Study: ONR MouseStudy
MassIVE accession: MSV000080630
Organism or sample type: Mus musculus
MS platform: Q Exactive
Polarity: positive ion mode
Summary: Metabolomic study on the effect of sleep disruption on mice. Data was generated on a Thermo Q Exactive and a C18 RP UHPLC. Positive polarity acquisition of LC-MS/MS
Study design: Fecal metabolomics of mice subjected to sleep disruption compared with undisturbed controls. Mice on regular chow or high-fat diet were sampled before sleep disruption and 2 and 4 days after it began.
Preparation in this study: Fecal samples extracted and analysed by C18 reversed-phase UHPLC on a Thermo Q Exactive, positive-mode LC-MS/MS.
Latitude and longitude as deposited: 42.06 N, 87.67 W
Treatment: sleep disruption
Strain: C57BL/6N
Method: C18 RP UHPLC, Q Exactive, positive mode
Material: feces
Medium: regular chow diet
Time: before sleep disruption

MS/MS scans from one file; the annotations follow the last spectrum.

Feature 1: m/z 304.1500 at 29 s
69.070	3
70.065	15	C4H8N+
72.081	12	C4H10N+
74.060	4	C3H8NO+
75.056	5	C2H7N2O+
84.045	5	C4H6NO+
84.081	35	C5H10N+
86.097	100	C5H12N+
87.100	6
88.039	4
110.071	17	C5H8N3+ (loss of C7H14O6)
116.071	7	C5H10NO2+ (loss of C7H12N2O4)
118.086	4
120.065	6	C4H10NO3+ (loss of C8H12N2O3)
128.070	7	C6H10NO2+ (loss of C6H12N2O4)
129.102	6	C6H13N2O+ (loss of C6H9NO5)
130.050	3
130.086	20	C6H12NO2+ (loss of C6H10N2O4)
134.045	4
142.050	3
142.086	4
143.118	88	C7H15N2O+ (loss of C5H7NO5)
144.102	3
144.121	7
147.113	5	C6H15N2O2+ (loss of C6H7NO4)
157.134	43	C8H17N2O+ (loss of C4H5NO5)
158.137	4
159.077	3
171.113	15	C8H15N2O2+ (loss of C4H7NO4)
173.092	5	C7H13N2O3+ (loss of C5H9NO3)
185.128	14	C9H17N2O2+ (loss of C3H5NO4)
187.144	8	C9H19N2O2+ (loss of C3H3NO4)
238.002	6
244.174	3
286.176	3
287.138	6
Feature 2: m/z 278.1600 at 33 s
70.065	100	C4H8N+
72.081	13	C4H10N+
84.045	9	C4H6NO+ (loss of C8H18O5)
84.081	35	C5H10N+ (loss of C7H14O6)
86.097	23	C5H12N+ (loss of C7H12O6)
88.039	8	C3H6NO2+ (loss of C9H18O4)
104.053	9
110.071	7
116.071	12	C5H10NO2+ (loss of C7H14O4)
120.081	5	C8H10N+ (loss of C4H14O6)
129.102	6
130.050	5	C5H8NO3+ (loss of C7H16O3)
130.065	7	C9H8N+ (loss of C3H16O6)
130.086	13	C6H12NO2+ (loss of C6H12O4)
133.031	9
136.076	12	C8H10NO+ (loss of C4H14O5)
145.074	7
148.112	9	C10H14N+ (loss of C2H10O6)
149.023	16	C8H5O3+ (loss of C4H19NO3)
150.058	13
158.061	6
172.097	6	C8H14NO3+ (loss of C4H10O3)
187.087	6
214.144	25	C11H20NO3+ (loss of CH2O2 + H2O)
218.139	6	C10H20NO4+ (loss of C2H4O2)
232.118	5	C10H18NO5+ (loss of C2H6O)
233.091	7
242.139	18	C12H20NO4+ (loss of 2 H2O)
260.150	32	C12H22NO5+ (loss of H2O)
261.086	7
261.153	6
278.157	5	precursor
Feature 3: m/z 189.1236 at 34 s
69.070	4
70.065	6	C4H8N+ (loss of C4H9NO3)
75.056	21	C2H7N2O+ (loss of C6H10O2)
84.081	4
86.097	100	C5H12N+ (loss of C3H5NO3)
87.100	7
100.076	4	C5H10NO+ (loss of C3H7NO2)
116.071	5	C5H10NO2+ (loss of C3H7NO)
121.966	4
132.102	56	C6H14NO2+ (loss of C2H3NO)
133.106	3
142.086	5	C7H12NO2+ (loss of CH5NO)
143.118	77	C7H15N2O+ (loss of CH2O2)
144.121	6
189.124	3	precursor
Feature 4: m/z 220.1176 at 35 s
57.070	3	C4H9+ (loss of C5H9NO5)
60.045	25
69.070	4	C5H9+ (loss of C4H9NO5)
72.045	8	C3H6NO+ (loss of C6H12O4)
84.081	3
85.065	7	C5H9O+ (loss of C4H9NO4)
86.097	18	C5H12N+ (loss of C4H6O5)
90.055	100	C3H8NO2+ (loss of C6H10O3)
90.977	3
91.058	4
95.049	4	C6H7O+ (loss of C3H11NO4)
98.024	8	C4H4NO2+ (loss of C5H14O3)
103.075	8	C5H11O2+ (loss of C4H7NO3)
116.034	17	C4H6NO3+ (loss of C5H12O2)
124.076	11	C7H10NO+ (loss of C2H8O4)
132.102	20
142.086	7	C7H12NO2+ (loss of C2H6O3)
173.128	11
174.113	3	C8H16NO3+ (loss of CH2O2)
175.087	5
184.097	22	C9H14NO3+ (loss of 2 H2O)
202.107	33	C9H16NO4+ (loss of H2O)
203.111	4
220.117	35	precursor
Feature 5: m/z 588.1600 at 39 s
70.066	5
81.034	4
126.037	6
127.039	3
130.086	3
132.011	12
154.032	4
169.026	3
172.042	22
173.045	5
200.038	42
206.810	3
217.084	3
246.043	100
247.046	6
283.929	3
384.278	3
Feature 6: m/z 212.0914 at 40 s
55.055	5	C4H7+ (loss of C6H7NO4)
57.070	5	C4H9+ (loss of C6H5NO4)
68.050	3
69.070	9	C5H9+ (loss of C5H5NO4)
70.065	31	C4H8N+ (loss of C6H6O4)
72.081	19	C4H10N+ (loss of C6H4O4)
79.055	4	C6H7+ (loss of C4H7NO4)
81.070	5	C6H9+ (loss of C4H5NO4)
83.049	4	C5H7O+ (loss of C5H7NO3)
83.085	6	C6H11+ (loss of C4H3NO4)
84.081	36	C5H10N+ (loss of C5H4O4)
84.960	3
86.097	23
87.044	4
88.076	33	C4H10NO+ (loss of C6H4O3)
93.070	4
95.049	5	C6H7O+ (loss of C4H7NO3)
97.065	3
107.049	4	C7H7O+ (loss of C3H7NO3)
109.101	3
110.071	7
113.964	4
114.055	12	C5H8NO2+ (loss of C5H6O2)
116.070	6	C5H10NO2+ (loss of C5H4O2)
126.055	5	C6H8NO2+ (loss of C4H6O2)
130.086	4
149.060	5	C9H9O2+ (loss of CH5NO2)
156.077	5
158.095	4
166.049	3
166.086	5	C9H12NO2+ (loss of CH2O2)
184.043	11
184.097	100	C9H14NO3+ (loss of CO)
185.100	13
194.081	3
212.092	67	precursor
Feature 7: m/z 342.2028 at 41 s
70.065	3	C4H8N+
84.081	2	C5H10N+
86.097	2	C5H12N+
95.060	6	C5H7N2+
110.071	44	C5H8N3+
111.075	2
112.087	4	C5H10N3+
156.077	19	C6H10N3O2+ (loss of C10H18O3)
157.080	1
281.186	1	C15H25N2O3+ (loss of CH3NO2)
296.196	23	C15H26N3O3+ (loss of CH2O2)
297.202	5
298.211	2	C15H28N3O3+ (loss of CO2)
342.202	100	precursor
Feature 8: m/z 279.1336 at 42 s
70.065	22	C4H8N+ pyrrolinium (proline/pyrrolidine immonium)
72.081	8	C4H10N+
84.081	12	C5H10N+ (loss of C9H9NO4)
86.097	16	C5H12N+ (loss of C9H7NO4)
91.054	4	C7H7+ benzyl/tropylium
114.055	5	C5H8NO2+ (*N1CCCC1C(=O)O)
116.071	100	C5H10NO2+ (*N1CCCC1C(=O)O)
117.074	6
119.049	5	C8H7O+ (loss of C6H12N2O3)
129.102	5
130.087	4
136.076	98	C8H10NO+ tyrosine immonium
137.079	7
147.044	3	C9H7O2+ (loss of C5H12N2O2)
147.113	4
149.024	9	C8H5O3+ (loss of C6H14N2O)
200.919	4
256.907	4
262.107	3	C14H16NO4+ (loss of NH3)
279.134	23	precursor
Feature 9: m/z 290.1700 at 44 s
69.045	18	C3H5N2+
70.065	18	C4H8N+
72.081	35	C4H10N+
74.060	40	C3H8NO+
84.044	5	C4H6NO+
84.081	29	C5H10N+
84.960	4
86.060	48	C4H8NO+
86.096	83	C5H12N+
87.100	5
90.977	21
113.071	49	C5H9N2O+ (loss of C7H15NO4)
116.071	5	C5H10NO2+ (loss of C7H14N2O3)
118.086	40	C5H12NO2+ (loss of C7H12N2O3)
120.081	8	C8H10N+ (loss of C4H14N2O5)
127.086	6	C6H11N2O+ (loss of C6H13NO4)
128.070	5	C6H10NO2+ (loss of C6H14N2O3)
130.050	5	C5H8NO3+ (loss of C7H16N2O2)
130.086	7	C6H12NO2+ (loss of C6H12N2O3)
131.081	100	C5H11N2O2+ (loss of C7H13NO3)
132.065	16	C5H10NO3+ (loss of C7H14N2O2)
132.102	41	C6H14NO2+ (loss of C6H10N2O3)
141.066	6	C6H9N2O2+ (loss of C6H15NO3)
159.077	68	C6H11N2O3+ (loss of C6H13NO2)
173.092	19	C7H13N2O3+ (loss of C5H11NO2)
174.901	5
192.911	7
226.155	4	C11H20N3O2+ (loss of CH2O2 + H2O)
233.149	5	C10H21N2O4+ (loss of C2H3NO)
237.909	4
245.009	4
248.900	15
254.175	4
266.909	4
272.160	17	C12H22N3O4+ (loss of H2O)
290.166	7
Feature 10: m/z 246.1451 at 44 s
70.065	33	C4H8N+ (loss of C6H12N2O4)
72.081	25	C4H10N+ (loss of C6H10N2O4)
84.045	3
84.081	17	C5H10N+ (loss of C5H10N2O4)
86.097	100	C5H12N+ (loss of C5H8N2O4)
87.056	20	C3H7N2O+ (loss of C7H13NO3)
88.039	10	C3H6NO2+ (loss of C7H14N2O2)
112.087	19	C5H10N3+ (loss of C5H10O4)
115.050	16	C4H7N2O2+ (loss of C6H13NO2)
116.070	3
118.086	8	C5H12NO2+ (loss of C5H8N2O2)
121.065	7	C8H9O+ (loss of C2H11N3O3)
124.087	9	C6H10N3+ (loss of C4H10O4)
129.102	7	C6H13N2O+ (loss of C4H7NO3)
130.086	7	C6H12NO2+ (loss of C4H8N2O2)
132.102	61	C6H14NO2+ (loss of C4H6N2O2)
141.102	5	C7H13N2O+ (loss of C3H7NO3)
143.118	11	C7H15N2O+ (loss of C3H5NO3)
144.081	9
147.113	8	C6H15N2O2+ (loss of C4H5NO2)
166.087	3
189.123	16	C8H17N2O3+ (loss of C2H3NO)
201.123	14	C9H17N2O3+ (loss of CH3NO)
212.092	6
229.038	3
Feature 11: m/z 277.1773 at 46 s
60.045	9	C2H6NO+
70.065	7	C4H8N+
72.081	5	C4H10N+
82.065	3
84.081	8	C5H10N+ (loss of C7H15NO5)
86.097	21	C5H12N+ (loss of C7H13NO5)
88.076	7	C4H10NO+ (loss of C8H15NO4)
100.076	80	C5H10NO+ (loss of C7H15NO4)
117.066	3
118.086	100	C5H12NO2+ (loss of C7H13NO3)
119.090	6
128.071	6	C6H10NO2+ (loss of C6H15NO3)
130.086	7	C6H12NO2+ (loss of C6H13NO3)
132.102	13	C6H14NO2+ (loss of C6H11NO3)
143.118	3
145.061	7	C5H9N2O3+ (loss of C7H16O2)
185.107	3
189.124	7	C8H17N2O3+ (loss of C4H8O2)
213.922	6
231.113	11
232.117	7	C10H18NO5+ (loss of C2H7N)
235.169	5
236.014	9
259.164	10	C12H23N2O4+ (loss of H2O)
277.176	47	precursor
Feature 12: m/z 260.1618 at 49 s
57.070	32	C4H9+
70.066	7	C4H8N+ (loss of C7H14N2O4)
72.081	29	C4H10N+ (loss of C7H12N2O4)
84.044	4
84.081	75	C5H10N+ (loss of C6H12N2O4)
84.960	5
86.097	100	C5H12N+ (loss of C6H10N2O4)
101.071	92	C4H9N2O+ (loss of C7H13NO3)
110.071	5	C5H8N3+ (loss of C6H14O4)
114.055	4	C5H8NO2+ (loss of C6H14N2O2)
116.071	4
120.081	17	C8H10N+ (loss of C3H12N2O4)
129.066	46	C5H9N2O2+ (loss of C6H13NO2)
129.102	14	C6H13N2O+ (loss of C5H9NO3)
130.086	45	C6H12NO2+ (loss of C5H10N2O2)
132.102	78	C6H14NO2+ (loss of C5H8N2O2)
147.113	6	C6H15N2O2+ (loss of C5H7NO2)
165.091	4
183.114	4
196.169	5
197.128	5	C10H17N2O2+ (loss of CH5NO2)
205.122	14
213.125	4
237.908	16
243.113	3

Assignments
1 (304.1500): Ion C12H22N3O6+, likely [M+H]+ of C12H21N3O6; structure open.
Ranked candidates for C12H21N3O6 [M+H]+: Gly-Ile-Asp, CCC(C)C(NC(=O)CN)C(=O)NC(CC(=O)O)C(=O)O, p=10%; Gly-Leu-Asp, CC(C)CC(NC(=O)CN)C(=O)NC(CC(=O)O)C(=O)O, p=6%; something else, p=84%
2 (278.1600): Best ion formula, uncertain: C12H24NO6+.
3 (189.1236): Ion C8H17N2O3+, likely [M+H]+ of C8H16N2O3; structure open. Class: Carboxylic acids and derivatives.
Ranked candidates for C8H16N2O3 [M+H]+: Gly-Ile, CCC(C)C(NC(=O)CN)C(=O)O, p=15%; Gly-Leu, CC(C)CC(NC(=O)CN)C(=O)O, p=12%; something else, p=73%
4 (220.1176): C9H17NO5, [M+H]+: pantothenic acid or an isomer (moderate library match). C(=O)(O)CCNC(=O)C(O)C(C)(C)CO. (Organooxygen compounds)
5 (588.1600): No annotation.
6 (212.0914): The ion is C10H14NO4+.
7 (342.2028): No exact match. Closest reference: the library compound, CCCCCCCCC(=O)NC(Cc1c[nH]cn1)C(=O)O ([M+H]+ 296.1969), shifted by +46.0055 (+CH2O2). Likely C16H27N3O5, observed as [M+H]+. Treat the relationship as a lead only.
8 (279.1336): Neutral formula C14H18N2O4 ([M+H]+); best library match tyrosyl-proline, SMILES NC(Cc1ccc(O)cc1)C(=O)N1CCCC1C(=O)O. Compound class: Organic acids and derivatives > Carboxylic acids and derivatives.
9 (290.1700): Ion C12H24N3O5+, likely [M+H]+ of C12H23N3O5; structure open. Class: Carboxylic acids and derivatives.
Ranked candidates for C12H23N3O5 [M+H]+: Gly-Thr-Leu, CC(C)CC(NC(=O)C(NC(=O)CN)C(C)O)C(=O)O, p=14%; Gly-Thr-Ile, CCC(C)C(NC(=O)C(NC(=O)CN)C(C)O)C(=O)O, p=3%; something else, p=83%
10 (246.1451): Ion C10H20N3O4+, likely [M+H]+ of C10H19N3O4; structure open. Class: Carboxylic acids and derivatives.
Ranked candidates for C10H19N3O4 [M+H]+: Gly-Gly-Ile, CCC(C)C(NC(=O)CNC(=O)CN)C(=O)O, p=11%; Gly-Gly-Leu, CC(C)CC(NC(=O)CNC(=O)CN)C(=O)O, p=7%; something else, p=82%
11 (277.1773): Ion C12H25N2O5+, likely [M+H]+ of C12H24N2O5; structure open. Class: Carboxylic acids and derivatives.
12 (260.1618): Ion C11H22N3O4+, likely [M+H]+ of C11H21N3O4; structure open. Class: Carboxylic acids and derivatives.
